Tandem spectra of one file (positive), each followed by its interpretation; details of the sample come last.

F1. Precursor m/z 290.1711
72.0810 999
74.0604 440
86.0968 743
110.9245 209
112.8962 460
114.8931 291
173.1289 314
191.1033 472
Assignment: C12H24N3O5+; most likely C12H23N3O5 as [M+H]+. No structure assigned. Confidence 0.94. RT 3.1 min. Collision energy 35.
Annotated peaks: 191.1033 = C7H15N2O4+ (loss of C5H9NO) | 173.1289 = C8H17N2O2+ | 86.0968 = C5H12N+ | 74.0604 = C3H8NO+ | 72.0810 = C4H10N+

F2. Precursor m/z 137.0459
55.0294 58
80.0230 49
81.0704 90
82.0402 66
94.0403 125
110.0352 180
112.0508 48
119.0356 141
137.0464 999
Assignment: Putatively Hypoxanthine (C5H4N4O, [M+H]+): O=c1[nH]cnc2[nH]cnc12. RT 3.1 min. Collision energy 35.
Annotated peaks: 137.0464 = precursor | 119.0356 = C5H3N4+ (loss of H2O) | 110.0352 = C4H4N3O+ (loss of HCN) | 94.0403 = C4H4N3+ (loss of HNCO) | 82.0402 = C3H4N3+ (loss of C2HNO) | 55.0294 = C2H3N2+ (loss of C3H2N2O)

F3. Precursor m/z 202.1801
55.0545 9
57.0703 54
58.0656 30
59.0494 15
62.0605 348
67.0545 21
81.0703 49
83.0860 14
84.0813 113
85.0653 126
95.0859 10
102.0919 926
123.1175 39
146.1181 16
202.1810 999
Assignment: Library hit: 4-Hydroxy-1-(2-hydroxyethyl)-2,2,6,6-tetramethylpiperidine; C11H23NO2; [M+H]+; CC1(C)CC(O)CC(C)(C)N1CCO. RT 3.3 min. Collision energy 35.
Annotated peaks: 202.1810 = precursor | 146.1181 = C7H16NO2+ (loss of C4H8) | 123.1175 = C9H15+ (loss of C2H9NO2) | 102.0919 = C5H12NO+ | 95.0859 = C7H11+ | 85.0653 = C5H9O+ | 84.0813 = C5H10N+ tetrahydropyridinium (piperidine type) | 83.0860 = C6H11+ | 81.0703 = C6H9+ | 67.0545 = C5H7+ | 62.0605 = C2H8NO+ | 59.0494 = C3H7O+ | 58.0656 = C3H8N+ | 57.0703 = C4H9+ | 55.0545 = C4H7+

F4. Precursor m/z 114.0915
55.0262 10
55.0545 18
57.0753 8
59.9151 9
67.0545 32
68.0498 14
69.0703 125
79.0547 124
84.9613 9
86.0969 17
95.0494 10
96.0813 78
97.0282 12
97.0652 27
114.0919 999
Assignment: The ion is C6H12NO+. Confidence 1.00. RT 3.1 min. Collision energy 35.
Annotated peaks: 114.0919 = precursor | 97.0652 = C6H9O+ (loss of NH3) | 96.0813 = C6H10N+ (loss of H2O) | 86.0969 = C5H12N+ (loss of CO) | 79.0547 = C6H7+ (loss of H2O + NH3) | 69.0703 = C5H9+ (loss of CH3NO) | 68.0498 = C4H6N+ (loss of C2H6O) | 67.0545 = C5H7+ (loss of CH5NO) | 55.0545 = C4H7+ (loss of C2H5NO)

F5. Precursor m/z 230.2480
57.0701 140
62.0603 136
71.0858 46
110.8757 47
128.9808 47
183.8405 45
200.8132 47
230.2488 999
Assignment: The ion is C14H32NO+. Confidence 0.98. RT 3.3 min. Collision energy 35.
Annotated peaks: 230.2488 = precursor | 71.0858 = C5H11+ | 62.0603 = C2H8NO+ | 57.0701 = C4H9+
Structure candidates for C14H31NO [M+H]+, most likely first: 2-dodecoxyethanamine, CCCCCCCCCCCCOCCN 5% | 2-(10-methylundecoxy)ethanamine, CC(C)CCCCCCCCCOCCN 4% | 2-(dodecan-2-ylamino)ethanol, CCCCCCCCCCC(C)NCCO 4% | other 87%

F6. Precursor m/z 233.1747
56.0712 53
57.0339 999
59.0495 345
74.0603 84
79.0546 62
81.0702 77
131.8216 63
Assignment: The ion is C12H25O4+. Confidence 0.98. RT 3.2 min. Collision energy 35.
Annotated peaks: 81.0702 = C6H9+ | 79.0546 = C6H7+ | 59.0495 = C3H7O+ | 57.0339 = C3H5O+
Structure candidates, most likely first: C=CCOCC(C)OCC(C)OCC(C)O as [M+H]+ 5% | Tetrapropylene glycol, CC(O)COC(C)COC(C)COC(C)CO as [M+H-H2O]+ 5% | other 90%

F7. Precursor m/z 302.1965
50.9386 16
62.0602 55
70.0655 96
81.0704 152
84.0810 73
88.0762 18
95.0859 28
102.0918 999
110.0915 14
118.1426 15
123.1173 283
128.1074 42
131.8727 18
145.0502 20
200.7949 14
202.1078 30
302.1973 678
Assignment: The ion is C15H28NO5+. Confidence 1.00. RT 3.1 min. Collision energy 35.
Annotated peaks: 302.1973 = precursor | 128.1074 = C7H14NO+ | 123.1173 = C9H15+ | 102.0918 = C5H12NO+ | 84.0810 = C5H10N+ | 81.0704 = C6H9+ | 70.0655 = C4H8N+ | 62.0602 = C2H8NO+

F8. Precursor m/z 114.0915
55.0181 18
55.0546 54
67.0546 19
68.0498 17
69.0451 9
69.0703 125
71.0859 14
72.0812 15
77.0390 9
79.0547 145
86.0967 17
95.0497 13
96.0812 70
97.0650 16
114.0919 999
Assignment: The ion is C6H12NO+. Confidence 1.00. RT 3.1 min. Collision energy 35.
Annotated peaks: 114.0919 = precursor | 97.0650 = C6H9O+ (loss of NH3) | 96.0812 = C6H10N+ (loss of H2O) | 86.0967 = C5H12N+ (loss of CO) | 79.0547 = C6H7+ (loss of H2O + NH3) | 72.0812 = C4H10N+ (loss of C2H2O) | 71.0859 = C5H11+ (loss of HNCO) | 69.0703 = C5H9+ (loss of CH3NO) | 68.0498 = C4H6N+ (loss of C2H6O) | 67.0546 = C5H7+ (loss of CH5NO) | 55.0546 = C4H7+ (loss of C2H5NO) | 55.0181 = C3H3O+ (loss of C3H9N)

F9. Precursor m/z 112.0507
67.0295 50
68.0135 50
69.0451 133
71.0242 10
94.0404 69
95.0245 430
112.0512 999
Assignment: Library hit: Cytosine; C4H5N3O; [M+H]+; N=c1ccnc(O)[nH]1. RT 3.2 min. Collision energy 35.
Annotated peaks: 112.0512 = precursor | 95.0245 = C4H3N2O+ (loss of NH3) | 94.0404 = C4H4N3+ (loss of H2O) | 71.0242 = C2H3N2O+ (loss of C2H3N) | 69.0451 = C3H5N2+ (loss of HNCO) | 68.0135 = C3H2NO+ (loss of CH4N2) | 67.0295 = C3H3N2+ (loss of CH3NO)

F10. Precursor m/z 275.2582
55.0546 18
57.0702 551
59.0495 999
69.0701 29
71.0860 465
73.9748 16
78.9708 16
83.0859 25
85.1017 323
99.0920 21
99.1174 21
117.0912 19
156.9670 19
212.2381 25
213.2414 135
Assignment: C16H35O3+; most likely C16H34O3 as [M+H]+. No structure assigned. Confidence 0.98. RT 3.1 min. Collision energy 35.
Annotated peaks: 85.1017 = C6H13+ | 71.0860 = C5H11+ | 59.0495 = C3H7O+ | 57.0702 = C4H9+
Structure candidates for C16H34O3 [M+H]+, most likely first: 1-(1-decoxypropan-2-yloxy)propan-2-ol, CCCCCCCCCCOCC(C)OCC(C)O 11% | CC(C)CCCC(C)CCOCC(C)OCC(C)O (in silico) 8% | other 81%

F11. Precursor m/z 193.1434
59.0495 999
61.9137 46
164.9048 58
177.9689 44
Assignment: The ion is C9H21O4+. Confidence 0.95. RT 3.1 min. Collision energy 35.
Annotated peaks: 59.0495 = C3H7O+

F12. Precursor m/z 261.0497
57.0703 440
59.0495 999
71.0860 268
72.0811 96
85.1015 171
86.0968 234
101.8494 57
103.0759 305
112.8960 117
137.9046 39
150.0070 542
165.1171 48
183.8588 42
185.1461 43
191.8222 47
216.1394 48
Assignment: The ion is C8H10KN6O2+. Another ion of the same compound would help confirm this. Confidence 0.98. RT 3.1 min. Collision energy 35.
Annotated peaks: 150.0070 = C4H5KN3O+ | 59.0495 = C3H7O+ | 57.0703 = C4H9+

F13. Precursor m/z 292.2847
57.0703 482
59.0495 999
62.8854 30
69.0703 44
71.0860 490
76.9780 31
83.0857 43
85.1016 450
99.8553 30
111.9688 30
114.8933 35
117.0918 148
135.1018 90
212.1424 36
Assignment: C16H38NO3+; most likely C16H34O3 as [M+NH4]+. No structure assigned. Confidence 0.95. RT 3.2 min. Collision energy 35.
Annotated peaks: 135.1018 = C6H15O3+ | 117.0918 = C6H13O2+ | 85.1016 = C6H13+ | 83.0857 = C6H11+ | 71.0860 = C5H11+ | 69.0703 = C5H9+ | 59.0495 = C3H7O+ | 57.0703 = C4H9+

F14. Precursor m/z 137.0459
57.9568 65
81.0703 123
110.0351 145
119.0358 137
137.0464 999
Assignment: C5H5N4O+; most likely C5H4N4O as [M+H]+. No structure assigned. Confidence 0.98. RT 3.2 min. Collision energy 35.
Annotated peaks: 137.0464 = precursor | 119.0358 = C5H3N4+ (loss of H2O) | 110.0351 = C4H4N3O+ (loss of HCN)
Structure candidates for C5H4N4O [M+H]+, most likely first: Allopurinol, Oc1ncnc2n[nH]cc12 45% | 9-hydroxypurine, On1cnc2cncnc21 20% | Hypoxanthine, Oc1ncnc2nc[nH]c12 19% | other 16%

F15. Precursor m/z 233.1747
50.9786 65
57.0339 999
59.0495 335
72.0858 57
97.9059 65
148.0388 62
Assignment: The ion is C12H25O4+. Confidence 0.90. RT 3.3 min. Collision energy 35.
Annotated peaks: 59.0495 = C3H7O+ | 57.0339 = C3H5O+
Structure candidates, most likely first: Tetrapropylene glycol, CC(O)COC(C)COC(C)COC(C)CO as [M+H-H2O]+ 4% | CC(O)COC(C)COCC(C)OCC(C)O as [M+H-H2O]+ 3% | CC=COCC(C)OCC(C)OCC(C)O as [M+H]+ 3% | other 90%

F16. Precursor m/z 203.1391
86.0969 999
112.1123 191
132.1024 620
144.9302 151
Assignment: The ion is C9H19N2O3+. Confidence 1.00. RT 3.1 min. Collision energy 35.
Annotated peaks: 132.1024 = C6H14NO2+ (loss of C3H5NO) | 112.1123 = C7H14N+ (loss of C2H5NO3) | 86.0969 = C5H12N+
Structure candidates for C9H18N2O3 [M+H]+, most likely first: Ala-Ile, CCC(C)C(NC(=O)C(C)N)C(=O)O 30% | Ala-Leu, CC(C)CC(NC(=O)C(C)N)C(=O)O 11% | other 59%

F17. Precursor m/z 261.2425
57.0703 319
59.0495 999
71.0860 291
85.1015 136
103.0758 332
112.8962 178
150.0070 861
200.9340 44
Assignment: C15H33O3+; most likely C15H32O3 as [M+H]+. No structure assigned. Confidence 0.94. RT 3.1 min. Collision energy 35.
Annotated peaks: 103.0758 = C5H11O2+ | 85.1015 = C6H13+ | 71.0860 = C5H11+ | 59.0495 = C3H7O+ | 57.0703 = C4H9+
Structure candidates for C15H32O3 [M+H]+, most likely first: 1-[2-(2-methoxyethoxy)ethoxy]decane, CCCCCCCCCCOCCOCCOC 45% | other 55%

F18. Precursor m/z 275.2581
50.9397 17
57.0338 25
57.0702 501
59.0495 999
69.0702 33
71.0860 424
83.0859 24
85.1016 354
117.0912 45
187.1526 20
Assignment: C16H35O3+; most likely C16H34O3 as [M+H]+. No structure assigned. Confidence 0.99. RT 3.2 min. Collision energy 35.
Annotated peaks: 117.0912 = C6H13O2+ | 85.1016 = C6H13+ | 71.0860 = C5H11+ | 59.0495 = C3H7O+ | 57.0702 = C4H9+
Structure candidates for C16H34O3 [M+H]+, most likely first: 1-(1-decoxypropan-2-yloxy)propan-2-ol, CCCCCCCCCCOCC(C)OCC(C)O 11% | CC(C)CCCC(C)CCOCC(C)OCC(C)O (in silico) 8% | other 81%

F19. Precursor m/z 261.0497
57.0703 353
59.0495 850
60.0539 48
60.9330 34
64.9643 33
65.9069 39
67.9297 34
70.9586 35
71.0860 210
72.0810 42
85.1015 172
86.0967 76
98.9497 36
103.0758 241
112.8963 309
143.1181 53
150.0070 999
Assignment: The ion is C8H10KN6O2+. Another ion of the same compound would help confirm this. Confidence 0.98. RT 3.2 min. Collision energy 35.
Annotated peaks: 150.0070 = C4H5KN3O+ | 59.0495 = C3H7O+ | 57.0703 = C4H9+

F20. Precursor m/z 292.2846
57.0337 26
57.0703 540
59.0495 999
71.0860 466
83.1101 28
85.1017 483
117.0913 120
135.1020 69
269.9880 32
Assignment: C16H38NO3+; most likely C16H34O3 as [M+NH4]+. No structure assigned. Confidence 0.95. RT 3.2 min. Collision energy 35.
Annotated peaks: 135.1020 = C6H15O3+ | 117.0913 = C6H13O2+ | 85.1017 = C6H13+ | 71.0860 = C5H11+ | 59.0495 = C3H7O+ | 57.0703 = C4H9+

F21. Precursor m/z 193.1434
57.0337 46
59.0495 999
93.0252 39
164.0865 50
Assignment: The ion is C9H21O4+. Confidence 0.97. RT 3.2 min. Collision energy 35.
Annotated peaks: 59.0495 = C3H7O+ | 57.0337 = C3H5O+
Structure candidates for C9H20O4 [M+H]+, most likely first: 2-[2-(2-hydroxypropoxy)propoxy]propan-1-ol, CC(O)COC(C)COC(C)CO 30% | 3-[3-(3-hydroxypropoxy)propoxy]propan-1-ol, OCCCOCCCOCCCO 10% | CC(CO)OCCCOCCCO (in silico) 3% | other 57%

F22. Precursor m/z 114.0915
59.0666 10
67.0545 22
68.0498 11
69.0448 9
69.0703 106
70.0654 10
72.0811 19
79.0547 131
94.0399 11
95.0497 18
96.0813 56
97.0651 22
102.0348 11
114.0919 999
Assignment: The ion is C6H12NO+. Confidence 1.00. RT 3.2 min. Collision energy 35.
Annotated peaks: 114.0919 = precursor | 97.0651 = C6H9O+ (loss of NH3) | 96.0813 = C6H10N+ (loss of H2O) | 79.0547 = C6H7+ (loss of H2O + NH3) | 72.0811 = C4H10N+ (loss of C2H2O) | 70.0654 = C4H8N+ (loss of C2H4O) | 69.0703 = C5H9+ (loss of CH3NO) | 68.0498 = C4H6N+ (loss of C2H6O) | 67.0545 = C5H7+ (loss of CH5NO)

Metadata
Organism or sample type: Vibrio cholerae
Instrument: Thermo Fusion Orbitrap
Material: bacterial cells
Strain: N16961 background
Method: hilic pos
Sample: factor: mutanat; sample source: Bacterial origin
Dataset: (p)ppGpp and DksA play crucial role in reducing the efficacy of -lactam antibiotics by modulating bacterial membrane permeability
